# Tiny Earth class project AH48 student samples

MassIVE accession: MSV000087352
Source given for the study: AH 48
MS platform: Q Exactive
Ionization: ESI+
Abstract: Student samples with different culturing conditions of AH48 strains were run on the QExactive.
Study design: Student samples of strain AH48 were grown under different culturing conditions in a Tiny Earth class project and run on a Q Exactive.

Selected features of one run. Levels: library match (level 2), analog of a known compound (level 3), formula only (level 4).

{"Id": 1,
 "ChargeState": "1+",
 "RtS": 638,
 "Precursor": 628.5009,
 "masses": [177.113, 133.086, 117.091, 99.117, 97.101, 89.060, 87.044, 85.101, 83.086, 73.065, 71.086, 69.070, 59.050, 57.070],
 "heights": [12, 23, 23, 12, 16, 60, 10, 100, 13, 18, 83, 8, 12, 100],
 "ion": ["C8H17O4+", "C6H13O3+", "C6H13O2+", "C7H15+", "C7H13+", "C4H9O2+", "C4H7O2+", "C6H13+", "C6H11+", "C4H9O+", "C5H11+", "C5H9+", "", "C4H9+"]}
-> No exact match. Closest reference: Polidocanol, CCCCCCCCCCCCOCCOCCOCCOCCOCCOCCOCCOCCOCCO ([M+NH4]+ 600.4681), shifted by +28.0313 (+C2H4). That gives C32H66O10 ([M+NH4]+). Treat the relationship as a lead only.

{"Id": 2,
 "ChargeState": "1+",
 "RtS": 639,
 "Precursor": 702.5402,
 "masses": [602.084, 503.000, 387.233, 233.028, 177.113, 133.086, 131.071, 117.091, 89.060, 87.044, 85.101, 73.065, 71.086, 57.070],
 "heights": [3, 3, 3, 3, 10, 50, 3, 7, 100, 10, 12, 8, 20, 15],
 "ion": ["", "", "", "", "C8H17O4+", "C6H13O3+", "", "C6H13O2+", "C4H9O2+", "C4H7O2+", "C6H13+", "C4H9O+", "C5H11+", "C4H9+"]}
-> Likely formula C35H72O12 ([M+NH4]+, ion C35H76NO12+). (p = 0.94).
Ranked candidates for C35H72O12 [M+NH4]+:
0.30 CCCCCCCCCCCCCOCCOCCOCCOCCOCCOCCOCCOCCOCCOCCOCCO
0.08 CC(C)CCCCCCCCCCOCCOCCOCCOCCOCCOCCOCCOCCOCCOCCOCCO
0.62 none of these

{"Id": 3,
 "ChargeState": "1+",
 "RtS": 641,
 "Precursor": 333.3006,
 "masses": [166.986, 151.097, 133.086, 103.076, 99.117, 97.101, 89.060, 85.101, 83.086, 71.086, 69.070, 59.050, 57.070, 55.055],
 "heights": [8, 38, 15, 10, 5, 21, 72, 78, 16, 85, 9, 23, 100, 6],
 "ion": ["", "C6H15O4+", "", "C5H11O2+", "C7H15+", "C7H13+", "", "C6H13+", "C6H11+", "C5H11+", "C5H9+", "C3H7O+", "C4H9+", "C4H7+"]}
-> Ion formula C19H41O4+; adduct and structure open. (p = 1.00)

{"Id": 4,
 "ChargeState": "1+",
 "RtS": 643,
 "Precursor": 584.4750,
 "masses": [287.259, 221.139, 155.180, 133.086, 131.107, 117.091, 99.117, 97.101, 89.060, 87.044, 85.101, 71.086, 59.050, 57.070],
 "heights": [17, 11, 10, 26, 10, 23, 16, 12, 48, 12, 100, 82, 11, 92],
 "ion": ["C17H35O3+", "C10H21O5+", "C11H23+", "C6H13O3+", "C7H15O2+", "C6H13O2+", "C7H15+", "C7H13+", "C4H9O2+", "C4H7O2+", "C6H13+", "C5H11+", "C3H7O+", "C4H9+"]}
-> Likely formula C30H62O9 ([M+NH4]+, ion C30H66NO9+). (p = 0.94).
Ranked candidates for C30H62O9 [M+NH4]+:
0.50 CCCCCCCCCCCCCCOCCOCCOCCOCCOCCOCCOCCOCCO
0.50 none of these

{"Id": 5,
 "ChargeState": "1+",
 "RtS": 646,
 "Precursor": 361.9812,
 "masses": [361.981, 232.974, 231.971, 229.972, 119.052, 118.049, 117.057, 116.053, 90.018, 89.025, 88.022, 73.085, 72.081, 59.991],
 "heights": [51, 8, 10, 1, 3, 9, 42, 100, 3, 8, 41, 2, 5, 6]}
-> No confident match or formula.

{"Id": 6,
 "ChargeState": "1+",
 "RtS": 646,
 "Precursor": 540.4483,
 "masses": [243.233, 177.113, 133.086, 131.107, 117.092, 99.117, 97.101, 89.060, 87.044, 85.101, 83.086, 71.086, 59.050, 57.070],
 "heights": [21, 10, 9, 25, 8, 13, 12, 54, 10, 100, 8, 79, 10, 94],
 "ion": ["C15H31O2+", "", "", "C7H15O2+", "C6H13O2+", "C7H15+", "C7H13+", "", "C4H7O2+", "C6H13+", "C6H11+", "C5H11+", "C3H7O+", "C4H9+"]}
-> Likely formula C28H58O8 ([M+NH4]+, ion C28H62NO8+). (p = 0.94).
Ranked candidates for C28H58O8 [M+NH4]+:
0.48 CCCCCCCCCCCCCCOCCOCCOCCOCCOCCOCCOCCO
0.52 none of these

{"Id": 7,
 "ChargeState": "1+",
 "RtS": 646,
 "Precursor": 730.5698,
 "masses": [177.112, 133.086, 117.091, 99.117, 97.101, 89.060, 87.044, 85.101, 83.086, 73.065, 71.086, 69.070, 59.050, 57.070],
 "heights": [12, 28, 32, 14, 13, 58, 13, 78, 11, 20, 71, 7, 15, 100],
 "ion": ["C8H17O4+", "C6H13O3+", "C6H13O2+", "C7H15+", "C7H13+", "C4H9O2+", "C4H7O2+", "C6H13+", "C6H11+", "C4H9O+", "C5H11+", "C5H9+", "C3H7O+", "C4H9+"]}
-> Likely formula C37H76O12 ([M+NH4]+, ion C37H80NO12+). Class: Organooxygen compounds. (p = 0.97).
Ranked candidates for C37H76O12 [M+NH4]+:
0.12 CCCCCCCCCCCCOCC(C)OCC(C)OCC(C)OCCOCCOCCOCCOCCOCCOCCOCCO (in silico)
0.06 CCCCCCCCCCCCCCCOCCOCCOCCOCCOCCOCCOCCOCCOCCOCCOCCO
0.82 none of these

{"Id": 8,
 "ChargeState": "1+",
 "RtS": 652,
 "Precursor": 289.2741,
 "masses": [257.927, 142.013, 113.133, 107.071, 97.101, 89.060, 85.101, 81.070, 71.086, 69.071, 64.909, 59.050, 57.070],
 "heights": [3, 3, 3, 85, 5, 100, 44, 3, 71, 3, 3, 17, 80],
 "ion": ["", "", "", "C4H11O3+", "C7H13+", "", "C6H13+", "", "C5H11+", "", "", "C3H7O+", "C4H9+"]}
-> Likely formula C17H36O3 ([M+H]+, ion C17H37O3+). (p = 0.99).
Ranked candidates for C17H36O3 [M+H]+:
0.27 2-(2-tridecoxyethoxy)ethanol, CCCCCCCCCCCCCOCCOCCO
0.73 none of these

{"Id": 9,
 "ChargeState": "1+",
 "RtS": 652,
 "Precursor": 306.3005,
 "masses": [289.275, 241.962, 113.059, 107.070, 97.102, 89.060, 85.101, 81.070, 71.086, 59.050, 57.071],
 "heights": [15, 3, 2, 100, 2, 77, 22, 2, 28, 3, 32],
 "ion": ["C17H37O3+ (loss of NH3)", "", "", "C4H11O3+", "", "", "C6H13+", "", "C5H11+", "", "C4H9+"]}
-> Likely formula C17H36O3 ([M+NH4]+, ion C17H40NO3+). (p = 0.97).
Ranked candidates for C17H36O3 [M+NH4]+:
0.16 2-(2-tridecoxyethoxy)ethanol, CCCCCCCCCCCCCOCCOCCO
0.84 none of these

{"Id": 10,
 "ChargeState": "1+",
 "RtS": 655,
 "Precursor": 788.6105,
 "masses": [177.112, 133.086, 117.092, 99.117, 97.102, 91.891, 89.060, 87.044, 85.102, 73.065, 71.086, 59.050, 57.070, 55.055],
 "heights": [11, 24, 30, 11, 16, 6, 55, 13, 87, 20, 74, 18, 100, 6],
 "ion": ["C8H17O4+", "C6H13O3+", "C6H13O2+", "C7H15+", "C7H13+", "", "C4H9O2+", "C4H7O2+", "C6H13+", "C4H9O+", "C5H11+", "C3H7O+", "C4H9+", "C4H7+"]}
-> Likely formula C40H82O13 ([M+NH4]+, ion C40H86NO13+). (p = 0.93).
Ranked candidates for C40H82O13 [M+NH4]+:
0.17 CCCCCCCCCCCCOCC(C)OCC(C)OCC(C)OCC(C)OCCOCCOCCOCCOCCOCCOCCOCCO (in silico)
0.03 CCCCCCCCCCCCCCCCOCCOCCOCCOCCOCCOCCOCCOCCOCCOCCOCCOCCO
0.80 none of these

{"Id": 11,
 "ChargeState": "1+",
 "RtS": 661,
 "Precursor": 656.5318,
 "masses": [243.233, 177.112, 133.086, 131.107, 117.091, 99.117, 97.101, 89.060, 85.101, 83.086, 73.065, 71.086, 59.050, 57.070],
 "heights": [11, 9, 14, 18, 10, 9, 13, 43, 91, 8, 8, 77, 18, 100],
 "ion": ["", "", "", "C7H15O2+", "C6H13O2+", "C7H15+", "C7H13+", "", "C6H13+", "C6H11+", "C4H9O+", "C5H11+", "C3H7O+", "C4H9+"]}
-> Likely formula C34H70O10 ([M+NH4]+, ion C34H74NO10+). (p = 0.97).
Ranked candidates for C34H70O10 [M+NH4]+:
0.26 CCCCCCCCCCCCOCC(C)OCC(C)OCC(C)OCC(C)OCCOCCOCCOCCOCCO
0.06 CCCCCCCCCCCCCOCC(C)OCC(C)OCC(C)OCCOCCOCCOCCOCCOCCO
0.68 none of these

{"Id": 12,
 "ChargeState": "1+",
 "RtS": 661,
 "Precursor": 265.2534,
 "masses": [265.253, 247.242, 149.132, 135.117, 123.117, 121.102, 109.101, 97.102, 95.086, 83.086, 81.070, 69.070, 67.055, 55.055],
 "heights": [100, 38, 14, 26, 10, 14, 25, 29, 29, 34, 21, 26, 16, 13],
 "ion": ["C18H33O+ (precursor)", "C18H31+ (loss of H2O)", "C11H17+", "C10H15+", "C9H15+", "C9H13+", "C8H13+", "C7H13+", "C7H11+", "C6H11+", "C6H9+", "C5H9+", "C5H7+", "C4H7+"]}
-> Ion formula C18H33O+; adduct and structure open. (p = 1.00)

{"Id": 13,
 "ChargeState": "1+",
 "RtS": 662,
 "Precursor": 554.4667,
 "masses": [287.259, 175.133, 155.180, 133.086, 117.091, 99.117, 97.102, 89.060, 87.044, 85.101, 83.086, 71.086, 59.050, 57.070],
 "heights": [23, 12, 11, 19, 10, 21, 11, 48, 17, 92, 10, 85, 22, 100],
 "ion": ["C17H35O3+", "C9H19O3+", "C11H23+", "", "C6H13O2+", "C7H15+", "C7H13+", "", "C4H7O2+", "C6H13+", "C6H11+", "C5H11+", "C3H7O+", "C4H9+"]}
-> Likely formula C29H60O8 ([M+NH4]+, ion C29H64NO8+). (p = 0.97).
Ranked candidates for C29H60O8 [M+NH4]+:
0.24 CCCCCCCCCCCCOCC(C)OCC(C)OCC(C)OCCOCCOCCOCCO
0.08 CCCCCCCCCCCCCOCC(C)OCC(C)OCCOCCOCCOCCOCCO
0.06 CCCCCCCCCCCCCCOCC(C)OCCOCCOCCOCCOCCOCCO
0.06 CCCCCCCCCCCCCCCOCCOCCOCCOCCOCCOCCOCCO
0.04 CCCCCCCCCCCOCC(C)OCC(C)OCC(C)OCC(C)OCCOCCOCCO (in silico)
0.52 none of these

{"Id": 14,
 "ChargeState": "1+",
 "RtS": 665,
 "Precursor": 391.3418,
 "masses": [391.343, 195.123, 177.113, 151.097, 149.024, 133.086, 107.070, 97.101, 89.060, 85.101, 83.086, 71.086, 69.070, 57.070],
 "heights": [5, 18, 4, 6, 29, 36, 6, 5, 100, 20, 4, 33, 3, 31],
 "ion": ["C22H47O5+ (precursor)", "C8H19O5+", "", "C6H15O4+", "", "", "C4H11O3+", "C7H13+", "", "C6H13+", "", "C5H11+", "", "C4H9+"]}
-> Ion formula C22H47O5+; adduct and structure open. Class: Organooxygen compounds. (p = 1.00)

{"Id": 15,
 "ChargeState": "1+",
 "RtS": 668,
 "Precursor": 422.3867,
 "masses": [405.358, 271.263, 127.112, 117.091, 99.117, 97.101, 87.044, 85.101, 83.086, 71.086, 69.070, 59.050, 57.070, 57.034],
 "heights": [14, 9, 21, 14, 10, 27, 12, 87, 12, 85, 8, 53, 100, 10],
 "ion": ["C23H49O5+ (loss of NH3)", "", "C8H15O+", "C6H13O2+", "C7H15+", "C7H13+", "C4H7O2+", "C6H13+", "C6H11+", "C5H11+", "C5H9+", "C3H7O+", "C4H9+", "C3H5O+"]}
-> Likely formula C23H48O5 ([M+NH4]+, ion C23H52NO5+). (p = 0.95).
Ranked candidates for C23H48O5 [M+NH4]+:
0.14 CCCCCCCCCCCCOCC(C)OCC(C)OCC(C)OCCO (in silico)
0.03 CCCCCCCCCCCCOCC(C)OCC(C)OCCOCC(C)O (in silico)
0.83 none of these

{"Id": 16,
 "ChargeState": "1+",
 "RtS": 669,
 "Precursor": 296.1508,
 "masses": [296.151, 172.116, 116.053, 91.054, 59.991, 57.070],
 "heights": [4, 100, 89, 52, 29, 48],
 "ion": ["C16H26NS2+ (precursor)", "C9H18NS+", "C5H10NS+", "C7H7+", "CH2NS+", "C4H9+"]}
-> Likely formula C16H25NS2 ([M+H]+, ion C16H26NS2+). (p = 0.92).
Ranked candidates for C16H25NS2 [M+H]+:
0.42 benzyl N,N-di(butan-2-yl)carbamodithioate, CCC(C)N(C(=S)SCc1ccccc1)C(C)CC
0.21 benzyl N,N-dibutylcarbamodithioate, CCCCN(CCCC)C(=S)SCc1ccccc1
0.03 benzyl N,N-ditert-butylcarbamodithioate, CC(C)(C)N(C(=S)SCc1ccccc1)C(C)(C)C
0.34 none of these

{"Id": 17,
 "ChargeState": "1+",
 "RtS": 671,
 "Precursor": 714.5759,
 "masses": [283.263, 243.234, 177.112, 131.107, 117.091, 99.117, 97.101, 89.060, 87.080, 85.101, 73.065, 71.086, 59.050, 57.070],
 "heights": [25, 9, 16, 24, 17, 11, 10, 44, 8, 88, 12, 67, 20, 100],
 "ion": ["C18H35O2+", "", "", "C7H15O2+", "C6H13O2+", "C7H15+", "C7H13+", "", "C5H11O+", "C6H13+", "C4H9O+", "C5H11+", "C3H7O+", "C4H9+"]}
-> Likely formula C37H76O11 ([M+NH4]+, ion C37H80NO11+). (p = 0.94).
Ranked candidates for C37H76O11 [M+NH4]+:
0.30 CCCCCCCCCCCCCOCC(C)OCC(C)OCC(C)OCC(C)OCCOCCOCCOCCOCCOCCO
0.10 CCCCCCCCCCCCCCCCCOCCOCCOCCOCCOCCOCCOCCOCCOCCOCCO
0.05 CCCCCCCCCCCCCCOCC(C)OCC(C)OCC(C)OCCOCCOCCOCCOCCOCCOCCO
0.03 CCCCCCCCCCCCOCC(C)OCC(C)OCC(C)OCC(C)OCC(C)OCCOCCOCCOCCOCCO
0.52 none of these

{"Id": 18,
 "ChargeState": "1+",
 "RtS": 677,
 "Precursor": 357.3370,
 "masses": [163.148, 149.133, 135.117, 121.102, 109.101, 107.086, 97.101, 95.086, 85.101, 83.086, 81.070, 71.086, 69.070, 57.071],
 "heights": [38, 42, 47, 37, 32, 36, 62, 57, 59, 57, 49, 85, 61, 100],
 "ion": ["C12H19+", "C11H17+", "C10H15+", "C9H13+", "C8H13+", "C8H11+", "C7H13+", "C7H11+", "C6H13+", "C6H11+", "C6H9+", "C5H11+", "C5H9+", "C4H9+"]}
-> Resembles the [M+H]+ spectrum of 16-hydroxypalmitic acid (O=C(O)CCCCCCCCCCCCCCCO, m/z 273.2424); the precursor differs by +C6H12. That gives C22H44O3 ([M+H]+). Likely change: C6H12 more (longer chain). The formula is firmer than the structure.

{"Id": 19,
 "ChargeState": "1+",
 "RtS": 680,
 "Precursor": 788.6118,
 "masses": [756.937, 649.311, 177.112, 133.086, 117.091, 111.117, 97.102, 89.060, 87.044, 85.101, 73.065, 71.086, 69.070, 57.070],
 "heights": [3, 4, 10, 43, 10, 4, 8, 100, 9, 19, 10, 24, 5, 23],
 "ion": ["", "", "C8H17O4+", "C6H13O3+", "C6H13O2+", "C8H15+", "C7H13+", "C4H9O2+", "C4H7O2+", "C6H13+", "C4H9O+", "C5H11+", "C5H9+", "C4H9+"]}
-> Likely formula C40H82O13 ([M+NH4]+, ion C40H86NO13+). (p = 0.98).
Ranked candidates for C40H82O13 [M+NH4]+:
0.30 CCCCCCCCCCCCCCCCOCCOCCOCCOCCOCCOCCOCCOCCOCCOCCOCCOCCO
0.70 none of these

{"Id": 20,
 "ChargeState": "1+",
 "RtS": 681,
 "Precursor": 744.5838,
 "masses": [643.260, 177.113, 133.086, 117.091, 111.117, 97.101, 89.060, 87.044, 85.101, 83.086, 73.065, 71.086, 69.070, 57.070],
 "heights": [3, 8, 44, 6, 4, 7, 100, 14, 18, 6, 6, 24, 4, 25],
 "ion": ["", "C8H17O4+", "C6H13O3+", "C6H13O2+", "", "C7H13+", "C4H9O2+", "C4H7O2+", "C6H13+", "C6H11+", "C4H9O+", "C5H11+", "", "C4H9+"]}
-> Likely formula C38H78O12 ([M+NH4]+, ion C38H82NO12+). Class: Organooxygen compounds. (p = 0.97).
Ranked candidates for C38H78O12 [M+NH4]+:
0.44 CCCCCCCCCCCCCCCCOCCOCCOCCOCCOCCOCCOCCOCCOCCOCCOCCO
0.56 none of these

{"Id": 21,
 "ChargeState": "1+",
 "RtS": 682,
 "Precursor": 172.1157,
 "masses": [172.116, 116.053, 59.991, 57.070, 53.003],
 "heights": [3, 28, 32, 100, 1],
 "ion": ["C9H18NS+ (precursor)", "C5H10NS+ (loss of C4H8)", "CH2NS+", "C4H9+", ""]}
-> Likely formula C9H17NS ([M+H]+, ion C9H18NS+). (p = 0.96).
Ranked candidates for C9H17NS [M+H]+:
0.15 1-isothiocyanato-2,4,4-trimethylpentane, CC(CN=C=S)CC(C)(C)C
0.07 CC(C)CCCCCN=C=S (in silico)
0.05 1-isothiocyanatooctane, CCCCCCCCN=C=S
0.73 none of these

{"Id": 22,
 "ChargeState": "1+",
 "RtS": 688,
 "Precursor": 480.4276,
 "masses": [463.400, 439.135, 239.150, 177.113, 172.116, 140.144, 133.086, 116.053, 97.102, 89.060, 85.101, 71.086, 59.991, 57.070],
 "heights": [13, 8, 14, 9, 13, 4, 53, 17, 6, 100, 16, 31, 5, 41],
 "ion": ["C26H55O6+ (loss of NH3)", "", "C10H23O6+", "", "", "", "", "", "C7H13+", "", "C6H13+", "C5H11+", "", "C4H9+"]}
-> Likely formula C26H54O6 ([M+NH4]+, ion C26H58NO6+). (p = 0.96).
Ranked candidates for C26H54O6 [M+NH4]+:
0.48 2-[2-[2-[2-(2-hexadecoxyethoxy)ethoxy]ethoxy]ethoxy]ethanol, CCCCCCCCCCCCCCCCOCCOCCOCCOCCOCCO
0.52 none of these

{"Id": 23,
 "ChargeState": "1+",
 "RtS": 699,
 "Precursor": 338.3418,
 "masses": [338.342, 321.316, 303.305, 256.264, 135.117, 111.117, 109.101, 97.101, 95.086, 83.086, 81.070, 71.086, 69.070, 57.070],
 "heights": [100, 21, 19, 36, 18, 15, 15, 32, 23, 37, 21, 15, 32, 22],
 "ion": ["C22H44NO+ (precursor)", "C22H41O+ (loss of NH3)", "C22H39+ (loss of H2O + NH3)", "C16H34NO+ (loss of C6H10)", "C10H15+", "C8H15+", "C8H13+", "C7H13+", "C7H11+", "C6H11+", "C6H9+", "C5H11+", "C5H9+", "C4H9+"]}
-> Ion formula C22H44NO+; adduct and structure open. Possibly formed in the source. (p = 1.00)

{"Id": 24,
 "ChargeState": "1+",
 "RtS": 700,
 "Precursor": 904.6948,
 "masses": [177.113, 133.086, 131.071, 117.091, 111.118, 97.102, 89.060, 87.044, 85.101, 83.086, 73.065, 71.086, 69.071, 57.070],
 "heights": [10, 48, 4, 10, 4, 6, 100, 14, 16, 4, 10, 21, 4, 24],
 "ion": ["C8H17O4+", "C6H13O3+", "C6H11O3+", "C6H13O2+", "C8H15+", "C7H13+", "C4H9O2+", "C4H7O2+", "C6H13+", "C6H11+", "C4H9O+", "C5H11+", "", "C4H9+"]}
-> Likely formula C46H94O15 ([M+NH4]+, ion C46H98NO15+). Class: Organooxygen compounds. (p = 0.94).
Ranked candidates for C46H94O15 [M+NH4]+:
0.49 CCCCCCCCCCCCCCCCCCOCCOCCOCCOCCOCCOCCOCCOCCOCCOCCOCCOCCOCCOCCO
0.51 none of these

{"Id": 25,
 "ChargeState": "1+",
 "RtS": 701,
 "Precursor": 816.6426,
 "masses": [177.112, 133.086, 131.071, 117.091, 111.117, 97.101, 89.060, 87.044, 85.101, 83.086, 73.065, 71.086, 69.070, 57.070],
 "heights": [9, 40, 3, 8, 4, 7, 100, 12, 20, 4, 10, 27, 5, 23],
 "ion": ["C8H17O4+", "C6H13O3+", "", "C6H13O2+", "", "C7H13+", "C4H9O2+", "C4H7O2+", "C6H13+", "C6H11+", "C4H9O+", "C5H11+", "C5H9+", "C4H9+"]}
-> Likely formula C42H86O13 ([M+NH4]+, ion C42H90NO13+). Class: Organooxygen compounds. (p = 0.98).
Ranked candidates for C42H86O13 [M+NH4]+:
0.49 CCCCCCCCCCCCCCCCCCOCCOCCOCCOCCOCCOCCOCCOCCOCCOCCOCCOCCO
0.51 none of these

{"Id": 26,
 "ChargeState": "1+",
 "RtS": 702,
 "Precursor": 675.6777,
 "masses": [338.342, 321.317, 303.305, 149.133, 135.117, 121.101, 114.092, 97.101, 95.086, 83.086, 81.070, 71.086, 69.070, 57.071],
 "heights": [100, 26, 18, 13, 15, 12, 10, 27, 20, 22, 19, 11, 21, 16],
 "ion": ["C22H44NO+", "C22H41O+", "C22H39+", "C11H17+", "C10H15+", "C9H13+", "C6H12NO+", "C7H13+", "C7H11+", "C6H11+", "C6H9+", "C5H11+", "C5H9+", "C4H9+"]}
-> Ion formula C44H87N2O2+; adduct and structure open. (p = 0.99)

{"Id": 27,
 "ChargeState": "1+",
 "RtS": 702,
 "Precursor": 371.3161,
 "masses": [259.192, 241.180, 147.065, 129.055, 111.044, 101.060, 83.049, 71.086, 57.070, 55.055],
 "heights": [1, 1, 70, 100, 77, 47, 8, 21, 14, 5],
 "ion": ["C14H27O4+ (piece *OC(=O)CCCCC(=O)OCC(CC)CCCC)", "C14H25O3+ (piece *C(=O)CCCCC(=O)OCC(CC)CCCC)", "C6H11O4+", "C6H9O3+", "C6H7O2+", "C5H9O2+", "C5H7O+", "C5H11+", "C4H9+ (piece *CCCC)", "C4H7+"]}
-> Level 2: Di(2-ethylhexyl) adipate | C22H42O4 | [M+H]+ | CCCCC(CC)COC(=O)CCCCC(=O)OCC(CC)CCCC

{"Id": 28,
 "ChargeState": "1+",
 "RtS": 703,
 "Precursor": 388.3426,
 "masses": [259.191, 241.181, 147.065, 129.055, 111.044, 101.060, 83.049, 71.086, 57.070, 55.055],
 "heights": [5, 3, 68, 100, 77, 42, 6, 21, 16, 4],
 "ion": ["C14H27O4+", "", "C6H11O4+", "C6H9O3+", "C6H7O2+", "C5H9O2+", "C5H7O+", "C5H11+", "C4H9+", ""]}
-> Ion formula C22H46NO4+; adduct and structure open. (p = 1.00)

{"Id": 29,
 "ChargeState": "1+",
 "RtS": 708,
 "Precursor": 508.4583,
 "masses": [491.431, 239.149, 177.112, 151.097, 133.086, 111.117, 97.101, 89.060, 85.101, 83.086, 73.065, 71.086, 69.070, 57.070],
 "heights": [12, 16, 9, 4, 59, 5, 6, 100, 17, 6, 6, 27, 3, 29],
 "ion": ["C28H59O6+ (loss of NH3)", "C10H23O6+", "", "", "", "C8H15+", "C7H13+", "", "C6H13+", "C6H11+", "C4H9O+", "C5H11+", "", "C4H9+"]}
-> Likely formula C28H58O6 ([M+NH4]+, ion C28H62NO6+). (p = 0.93).
Ranked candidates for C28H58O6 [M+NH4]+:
0.49 2-[2-[2-[2-(2-octadecoxyethoxy)ethoxy]ethoxy]ethoxy]ethanol, CCCCCCCCCCCCCCCCCCOCCOCCOCCOCCOCCO
0.51 none of these

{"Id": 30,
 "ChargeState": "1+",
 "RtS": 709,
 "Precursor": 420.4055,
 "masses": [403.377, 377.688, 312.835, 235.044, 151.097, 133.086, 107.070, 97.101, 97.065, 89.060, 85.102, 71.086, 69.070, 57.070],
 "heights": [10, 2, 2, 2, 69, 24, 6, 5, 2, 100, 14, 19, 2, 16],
 "ion": ["", "", "", "", "C6H15O4+", "", "C4H11O3+", "C7H13+", "", "", "C6H13+", "C5H11+", "", "C4H9+"]}
-> Likely formula C24H50O4 ([M+NH4]+, ion C24H54NO4+). (p = 0.99).
Ranked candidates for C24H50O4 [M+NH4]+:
0.46 2-[2-(2-octadecoxyethoxy)ethoxy]ethanol, CCCCCCCCCCCCCCCCCCOCCOCCOCCO
0.06 CC(C)CCCCCCCCCCCCCCCOCCOCCOCCO (in silico)
0.48 none of these
